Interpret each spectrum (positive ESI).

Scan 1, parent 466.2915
145.0441=10,151.0131=10
173.0199=13 C3H10O6P+,216.0588=17
294.2732=17,315.0851=12
325.2709=100 C20H37O3+,326.2731=17
389.2506=10,395.2824=10
Best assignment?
The ion is C22H45NO7P+. Class: Glycerophospholipids. RT 6.6 min.

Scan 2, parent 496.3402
86.0894=10,96.9204=10
104.1043=11,124.9334=20
184.0717=100 C5H15NO4P+,185.0746=10
271.1006=12,381.2362=14 C18H38O6P+
399.2071=10,493.3231=14
Best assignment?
The ion is C24H51NO7P+. RT 6.6 min.

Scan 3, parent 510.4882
221.2240=9 C16H29+,236.2360=39 C16H30N+
252.2674=21 C17H34N+,254.2469=11 C16H32NO+
256.2632=26 C16H34NO+,264.2682=100 C18H34N+
265.2684=9,282.2785=15 C18H36NO+
283.2616=24 C18H35O2+,287.1716=12
Best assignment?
ceramide; Cer 32:1;O2; C32H63NO3; [M+H]+. Only the total of carbons and double bonds is known. RT 11.4 min.

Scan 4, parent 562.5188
252.2690=13 C17H34N+,262.2519=11 C18H32N+
264.2680=100 C18H34N+,265.2696=24
281.2947=8,282.2786=17 C18H36NO+
286.1874=7,310.3108=10 C20H40NO+
559.5175=22,560.5228=12
Annotation?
Level 3: Cer 18:1;O2/18:2 | C36H67NO3 | [M+H]+. Double-bond positions are not determined. RT 11.6 min.

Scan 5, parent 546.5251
176.0641=18,179.1452=19
252.2709=19,252.3100=16
264.2683=100 C18H34N+,265.2708=28
269.0754=15,293.2740=18
353.2714=16,397.1468=15
What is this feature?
Fragments are those of a ceramide. Mass fits Cer 18:1;O2/18:1, C36H69NO3, as [M+H-H2O]+. RT 12.7 min.

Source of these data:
Species named by the depositors: Homo sapiens
Mass spectrometer: maXis
Preparation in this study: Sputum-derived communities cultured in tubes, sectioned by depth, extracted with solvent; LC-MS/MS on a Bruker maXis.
Run details: treatment: untreated; material: sputum culture section
Dataset: 3D WinCF Tubes
Keywords: cystic fibrosis
